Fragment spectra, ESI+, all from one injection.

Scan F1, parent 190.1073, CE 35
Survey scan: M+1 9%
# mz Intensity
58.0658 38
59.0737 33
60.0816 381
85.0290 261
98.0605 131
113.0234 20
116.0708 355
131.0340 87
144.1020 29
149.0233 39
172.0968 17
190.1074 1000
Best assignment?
Ion formula C8H16NO4+; adduct and structure open. RT 667 s.
Assigned peaks: m/z 190.1074 C8H16NO4+ precursor; m/z 172.0968 C8H14NO3+ (loss of H2O); m/z 144.1020 C7H14NO2+ (loss of CH2O2); m/z 131.0340 C5H7O4+ (loss of C3H9N); m/z 116.0708 C5H10NO2+ (loss of C3H6O2); m/z 113.0234 C5H5O3+ (loss of C3H11NO); m/z 98.0605 C5H8NO+ (loss of C3H8O3); m/z 85.0290 C4H5O2+ (loss of C4H11NO2); m/z 60.0816 C3H10N+ (loss of C5H6O4); m/z 58.0658 C3H8N+ (loss of C5H8O4)

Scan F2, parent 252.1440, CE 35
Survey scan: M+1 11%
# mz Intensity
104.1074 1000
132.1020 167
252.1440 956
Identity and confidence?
Best ion formula, uncertain: C10H22NO6+. RT 670 s.
Assigned peaks: m/z 252.1440 C10H22NO6+ precursor; m/z 132.1020 C6H14NO2+ (loss of C4H8O4); m/z 104.1074 C5H14NO+ (loss of C5H8O5)

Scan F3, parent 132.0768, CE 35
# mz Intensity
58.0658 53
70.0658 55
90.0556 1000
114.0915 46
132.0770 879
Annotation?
Ion C4H10N3O2+, likely [M+H]+ of C4H9N3O2; structure open. RT 674 s.
Structure candidates for C4H9N3O2 [M+H]+, most likely first: Creatine, CN(CC(=O)O)C(=N)N, p=48%; other, p=52%
Assigned peaks: m/z 132.0770 C4H10N3O2+ precursor; m/z 90.0556 C3H8NO2+ (loss of CH2N2); m/z 58.0658 C3H8N+ (loss of CH2N2O2)

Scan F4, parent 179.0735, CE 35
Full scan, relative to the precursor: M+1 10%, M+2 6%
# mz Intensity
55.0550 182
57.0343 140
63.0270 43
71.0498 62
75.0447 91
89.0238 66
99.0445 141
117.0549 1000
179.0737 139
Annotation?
[M+H]+ of C7H14O3S; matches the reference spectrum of C[S+](C)CCC(O)CC(=O)[O-]. RT 693 s.
Assigned peaks: m/z 179.0737 C7H15O3S+ precursor; m/z 117.0549 C5H9O3+ (loss of C2H6S); m/z 99.0445 C5H7O2+ (loss of C2H8OS); m/z 89.0238 C3H5O3+ (loss of C4H10S); m/z 75.0447 C3H7O2+ (loss of C4H8OS); m/z 71.0498 C4H7O+ (loss of C3H8O2S); m/z 63.0270 C2H7S+ (loss of C5H8O3); m/z 57.0343 C3H5O+ (loss of C4H10O2S); m/z 55.0550 C4H7+ (loss of C3H8O3S)

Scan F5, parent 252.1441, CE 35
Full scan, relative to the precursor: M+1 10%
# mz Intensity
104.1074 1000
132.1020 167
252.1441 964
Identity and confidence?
Best ion formula, uncertain: C10H22NO6+. RT 681 s.
Assigned peaks: m/z 252.1441 C10H22NO6+ precursor; m/z 132.1020 C6H14NO2+ (loss of C4H8O4); m/z 104.1074 C5H14NO+ (loss of C5H8O5)

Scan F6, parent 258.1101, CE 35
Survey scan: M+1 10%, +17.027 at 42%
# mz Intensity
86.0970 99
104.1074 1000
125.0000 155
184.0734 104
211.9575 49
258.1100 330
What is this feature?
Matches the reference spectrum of Glycero-3-phosphocholine. Formula C8H21NO6P, ion [M]+, structure P(=O)(O)(OCC[N+](C)(C)C)OCC(O)CO. Regioisomers cannot be ruled out by MS2. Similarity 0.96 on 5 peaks. RT 675 s.
Assigned peaks: m/z 258.1100 C8H21NO6P+ precursor; m/z 184.0734 C5H15NO4P+ (loss of C3H6O2); m/z 125.0000 C2H6O4P+ (loss of C6H15NO2); m/z 104.1074 C5H14NO+ (loss of C3H7O5P); m/z 86.0970 C5H12N+ (loss of C3H9O6P)

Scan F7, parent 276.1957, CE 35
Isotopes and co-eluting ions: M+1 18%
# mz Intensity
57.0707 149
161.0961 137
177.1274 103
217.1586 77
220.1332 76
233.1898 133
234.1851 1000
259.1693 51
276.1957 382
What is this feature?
Ion formula C17H26NO2+; adduct and structure open. RT 702 s.
Structure candidates for C17H25NO2 [M+H]+, most likely first: CC(C)(C)c1cc(C2CC(=O)N2)cc(C(C)(C)C)c1O (in silico), p=10%; 3-(3,5-ditert-butyl-2-hydroxyphenyl)prop-2-enamide, CC(C)(C)c1cc(C=CC(N)=O)c(O)c(C(C)(C)C)c1, p=3%; other, p=87%
Assigned peaks: m/z 276.1957 C17H26NO2+ precursor; m/z 259.1693 C17H23O2+ (loss of NH3); m/z 234.1851 C15H24NO+ (loss of C2H2O); m/z 233.1898 C16H25O+ (loss of HNCO); m/z 220.1332 C13H18NO2+ (loss of C4H8); m/z 217.1586 C15H21O+ (loss of C2H5NO); m/z 177.1274 C12H17O+ (loss of C5H9NO); m/z 161.0961 C11H13O+ (loss of C6H13NO); m/z 57.0707 C4H9+

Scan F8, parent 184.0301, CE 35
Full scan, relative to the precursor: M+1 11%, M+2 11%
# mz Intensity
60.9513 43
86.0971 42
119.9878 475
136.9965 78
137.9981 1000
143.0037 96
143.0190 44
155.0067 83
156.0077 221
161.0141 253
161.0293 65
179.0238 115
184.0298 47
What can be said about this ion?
Unassigned. RT 694 s.

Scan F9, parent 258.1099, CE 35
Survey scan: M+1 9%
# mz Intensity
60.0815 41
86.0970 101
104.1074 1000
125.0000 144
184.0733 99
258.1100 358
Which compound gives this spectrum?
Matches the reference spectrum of Glycero-3-phosphocholine. Formula C8H21NO6P, ion [M]+, structure C[N+](C)(C)CCOP(=O)(O)OCC(O)CO. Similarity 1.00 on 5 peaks. RT 697 s.
Assigned peaks: m/z 258.1100 C8H21NO6P+ precursor; m/z 184.0733 C5H15NO4P+ (loss of C3H6O2); m/z 125.0000 C2H6O4P+ (loss of C6H15NO2); m/z 104.1074 C5H14NO+ (loss of C3H7O5P); m/z 86.0970 C5H12N+ (loss of C3H9O6P); m/z 60.0815 C3H10N+ (loss of C5H11O6P)

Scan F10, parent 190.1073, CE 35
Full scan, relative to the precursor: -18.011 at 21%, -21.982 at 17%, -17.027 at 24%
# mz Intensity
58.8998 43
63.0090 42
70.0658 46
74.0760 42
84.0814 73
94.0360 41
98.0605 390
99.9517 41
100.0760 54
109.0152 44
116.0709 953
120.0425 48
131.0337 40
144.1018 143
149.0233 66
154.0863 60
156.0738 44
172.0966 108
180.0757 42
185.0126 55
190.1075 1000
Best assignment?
Ion formula C8H16NO4+; adduct and structure open. RT 677 s.
Assigned peaks: m/z 190.1075 C8H16NO4+ precursor; m/z 172.0966 C8H14NO3+ (loss of H2O); m/z 154.0863 C8H12NO2+ (loss of 2 H2O); m/z 144.1018 C7H14NO2+ (loss of CH2O2); m/z 131.0337 C5H7O4+ (loss of C3H9N); m/z 116.0709 C5H10NO2+ (loss of C3H6O2); m/z 100.0760 C5H10NO+ (loss of C3H6O3); m/z 98.0605 C5H8NO+ (loss of C3H8O3); m/z 84.0814 C5H10N+ (loss of C3H6O4); m/z 70.0658 C4H8N+ (loss of C4H8O4)

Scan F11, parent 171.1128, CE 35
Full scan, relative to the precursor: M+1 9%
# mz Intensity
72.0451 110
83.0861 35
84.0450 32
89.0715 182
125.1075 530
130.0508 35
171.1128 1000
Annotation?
Ion C8H15N2O2+, likely [M+H]+ of C8H14N2O2; structure open. RT 699 s.
Assigned peaks: m/z 171.1128 C8H15N2O2+ precursor; m/z 125.1075 C7H13N2+ (loss of CH2O2); m/z 89.0715 C3H9N2O+ (loss of C5H6O); m/z 84.0450 C4H6NO+ (loss of C4H9NO); m/z 83.0861 C6H11+ (loss of C2H4N2O2); m/z 72.0451 C3H6NO+ (loss of C5H9NO)

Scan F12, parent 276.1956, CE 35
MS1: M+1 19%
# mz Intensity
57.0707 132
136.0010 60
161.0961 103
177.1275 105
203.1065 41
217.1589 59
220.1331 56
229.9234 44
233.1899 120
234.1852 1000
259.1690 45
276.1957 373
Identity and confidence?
Ion formula C17H26NO2+; adduct and structure open. RT 679 s.
Structure candidates for C17H25NO2 [M+H]+, most likely first: CC(C)(C)c1cc(C2CC(=O)N2)cc(C(C)(C)C)c1O (in silico), p=10%; 3-(3,5-ditert-butyl-2-hydroxyphenyl)prop-2-enamide, CC(C)(C)c1cc(C=CC(N)=O)c(O)c(C(C)(C)C)c1, p=3%; other, p=87%
Assigned peaks: m/z 276.1957 C17H26NO2+ precursor; m/z 259.1690 C17H23O2+ (loss of NH3); m/z 234.1852 C15H24NO+ (loss of C2H2O); m/z 233.1899 C16H25O+ (loss of HNCO); m/z 220.1331 C13H18NO2+ (loss of C4H8); m/z 217.1589 C15H21O+ (loss of C2H5NO); m/z 203.1065 C13H15O2+ (loss of C4H11N); m/z 177.1275 C12H17O+ (loss of C5H9NO); m/z 161.0961 C11H13O+ (loss of C6H13NO); m/z 57.0707 C4H9+

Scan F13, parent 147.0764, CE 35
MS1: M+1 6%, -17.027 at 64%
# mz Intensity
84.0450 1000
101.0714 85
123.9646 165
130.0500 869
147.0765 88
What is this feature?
Level 2: Glutamine | C5H10N2O3 | [M+H]+ | NC(=O)CCC(N)C(=O)O. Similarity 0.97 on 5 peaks. RT 699 s.
Assigned peaks: m/z 147.0765 C5H11N2O3+ precursor; m/z 130.0500 C5H8NO3+ (loss of NH3); m/z 101.0714 C4H9N2O+ (loss of CH2O2); m/z 84.0450 C4H6NO+ (loss of CH5NO2)

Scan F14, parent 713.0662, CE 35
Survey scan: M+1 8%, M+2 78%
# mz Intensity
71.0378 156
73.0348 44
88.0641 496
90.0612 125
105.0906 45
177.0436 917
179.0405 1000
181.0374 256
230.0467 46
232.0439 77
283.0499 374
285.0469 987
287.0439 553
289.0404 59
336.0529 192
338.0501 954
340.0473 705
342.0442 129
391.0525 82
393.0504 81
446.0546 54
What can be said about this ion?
Unknown. RT 668 s.

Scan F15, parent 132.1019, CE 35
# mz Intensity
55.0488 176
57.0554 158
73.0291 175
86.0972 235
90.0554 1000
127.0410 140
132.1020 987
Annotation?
Ion C6H14NO2+, likely [M+H]+ of C6H13NO2; structure open. Likely class: Carboxylic acids and derivatives. RT 671 s.
Assigned peaks: m/z 132.1020 C6H14NO2+ precursor; m/z 90.0554 C3H8NO2+ (loss of C3H6); m/z 86.0972 C5H12N+ (loss of CH2O2); m/z 73.0291 C3H5O2+ (loss of C3H9N)

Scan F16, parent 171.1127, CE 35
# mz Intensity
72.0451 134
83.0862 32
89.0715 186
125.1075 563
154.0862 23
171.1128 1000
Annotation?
Ion formula C8H15N2O2+; adduct and structure open. RT 688 s.
Assigned peaks: m/z 171.1128 C8H15N2O2+ precursor; m/z 154.0862 C8H12NO2+ (loss of NH3); m/z 125.1075 C7H13N2+ (loss of CH2O2); m/z 89.0715 C3H9N2O+ (loss of C5H6O); m/z 83.0862 C6H11+ (loss of C2H4N2O2); m/z 72.0451 C3H6NO+ (loss of C5H9NO)

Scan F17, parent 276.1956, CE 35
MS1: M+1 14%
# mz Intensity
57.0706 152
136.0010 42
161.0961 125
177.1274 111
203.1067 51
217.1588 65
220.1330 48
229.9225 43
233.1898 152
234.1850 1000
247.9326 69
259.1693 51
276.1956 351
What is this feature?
Ion formula C17H26NO2+; adduct and structure open. RT 690 s.
Structure candidates for C17H25NO2 [M+H]+, most likely first: CC(C)(C)c1cc(C2CC(=O)N2)cc(C(C)(C)C)c1O (in silico), p=10%; 3-(3,5-ditert-butyl-2-hydroxyphenyl)prop-2-enamide, CC(C)(C)c1cc(C=CC(N)=O)c(O)c(C(C)(C)C)c1, p=3%; other, p=87%
Assigned peaks: m/z 276.1956 C17H26NO2+ precursor; m/z 259.1693 C17H23O2+ (loss of NH3); m/z 234.1850 C15H24NO+ (loss of C2H2O); m/z 233.1898 C16H25O+ (loss of HNCO); m/z 220.1330 C13H18NO2+ (loss of C4H8); m/z 217.1588 C15H21O+ (loss of C2H5NO); m/z 203.1067 C13H15O2+ (loss of C4H11N); m/z 177.1274 C12H17O+ (loss of C5H9NO); m/z 161.0961 C11H13O+ (loss of C6H13NO); m/z 57.0706 C4H9+

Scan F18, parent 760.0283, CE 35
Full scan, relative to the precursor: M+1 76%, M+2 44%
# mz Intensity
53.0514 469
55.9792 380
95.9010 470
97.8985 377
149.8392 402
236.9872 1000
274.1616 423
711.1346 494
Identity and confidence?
Unassigned. RT 682 s.

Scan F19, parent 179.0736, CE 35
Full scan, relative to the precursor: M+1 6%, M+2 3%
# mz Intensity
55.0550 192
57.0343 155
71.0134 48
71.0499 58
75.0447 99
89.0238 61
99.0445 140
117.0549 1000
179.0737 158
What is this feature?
Level 2: C7H14O3S | [M+H]+ | C[S+](C)CCC(O)CC(=O)[O-]. RT 669 s.
Assigned peaks: m/z 179.0737 C7H15O3S+ precursor; m/z 117.0549 C5H9O3+ (loss of C2H6S); m/z 99.0445 C5H7O2+ (loss of C2H8OS); m/z 89.0238 C3H5O3+ (loss of C4H10S); m/z 75.0447 C3H7O2+ (loss of C4H8OS); m/z 71.0499 C4H7O+ (loss of C3H8O2S); m/z 71.0134 C3H3O2+ (loss of C4H12OS); m/z 57.0343 C3H5O+ (loss of C4H10O2S); m/z 55.0550 C4H7+ (loss of C3H8O3S)

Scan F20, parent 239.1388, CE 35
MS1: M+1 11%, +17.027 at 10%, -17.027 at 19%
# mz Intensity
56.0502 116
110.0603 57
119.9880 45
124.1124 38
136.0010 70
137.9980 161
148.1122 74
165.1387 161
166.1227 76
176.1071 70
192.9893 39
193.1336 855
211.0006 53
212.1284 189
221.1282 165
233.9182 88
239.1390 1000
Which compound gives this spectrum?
Ion formula C12H19N2O3+; adduct and structure open. RT 677 s.
Assigned peaks: m/z 239.1390 C12H19N2O3+ precursor; m/z 221.1282 C12H17N2O2+ (loss of H2O); m/z 212.1284 C11H18NO3+ (loss of HCN); m/z 193.1336 C11H17N2O+ (loss of CH2O2); m/z 176.1071 C11H14NO+ (loss of CH5NO2); m/z 166.1227 C10H16NO+ (loss of C2H3NO2); m/z 165.1387 C10H17N2+ (loss of C2H2O3); m/z 148.1122 C10H14N+ (loss of C2H5NO3); m/z 124.1124 C8H14N+ (loss of C4H5NO3); m/z 110.0603 C6H8NO+ (loss of C6H11NO2); m/z 56.0502 C3H6N+ (loss of C9H13NO3)

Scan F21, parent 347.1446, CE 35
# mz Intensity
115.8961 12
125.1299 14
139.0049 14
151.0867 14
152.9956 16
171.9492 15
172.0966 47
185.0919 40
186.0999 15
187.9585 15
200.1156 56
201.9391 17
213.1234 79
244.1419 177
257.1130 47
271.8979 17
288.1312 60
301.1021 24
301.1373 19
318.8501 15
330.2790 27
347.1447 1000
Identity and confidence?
Ion C14H23N2O8+, likely [M+H]+ of C14H22N2O8; structure open. RT 689 s.
Structure candidates for C14H22N2O8 [M+H]+, most likely first: Porphyra-334, COC1=C(NC(C(=O)O)C(C)O)CC(O)(CO)CC1=NCC(=O)O, p=19%; other, p=81%
Assigned peaks: m/z 347.1447 C14H23N2O8+ precursor; m/z 257.1130 C11H17N2O5+ (loss of C3H6O3); m/z 213.1234 C10H17N2O3+ (loss of C4H6O5); m/z 185.0919 C8H13N2O3+ (loss of C6H10O5); m/z 172.0966 C8H14NO3+ (loss of C6H9NO5); m/z 151.0867 C8H11N2O+ (loss of C6H12O7)

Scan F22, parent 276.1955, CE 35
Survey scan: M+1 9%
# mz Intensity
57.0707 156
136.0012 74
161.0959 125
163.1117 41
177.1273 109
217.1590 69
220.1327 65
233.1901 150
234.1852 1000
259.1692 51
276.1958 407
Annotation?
Ion formula C17H26NO2+; adduct and structure open. RT 668 s.
Structure candidates for C17H25NO2 [M+H]+, most likely first: CC(C)(C)c1cc(C2CC(=O)N2)cc(C(C)(C)C)c1O (in silico), p=10%; 3-(3,5-ditert-butyl-2-hydroxyphenyl)prop-2-enamide, CC(C)(C)c1cc(C=CC(N)=O)c(O)c(C(C)(C)C)c1, p=3%; other, p=87%
Assigned peaks: m/z 276.1958 C17H26NO2+ precursor; m/z 259.1692 C17H23O2+ (loss of NH3); m/z 234.1852 C15H24NO+ (loss of C2H2O); m/z 233.1901 C16H25O+ (loss of HNCO); m/z 217.1590 C15H21O+ (loss of C2H5NO); m/z 177.1273 C12H17O+ (loss of C5H9NO); m/z 163.1117 C11H15O+ (loss of C6H11NO); m/z 161.0959 C11H13O+ (loss of C6H13NO); m/z 57.0707 C4H9+

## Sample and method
Instrument: Q Exactive
Time: 6 hours
Dose: 90 nM
Material: marine particulate matter on filter
Method: HILIC positive mode DDA
Setting: Puget Sound seawater, 8 m depth, summer
Treatment: 13C7,15N-labelled homarine
Latitude and longitude as deposited: 48.15 N, 123.01 W
Data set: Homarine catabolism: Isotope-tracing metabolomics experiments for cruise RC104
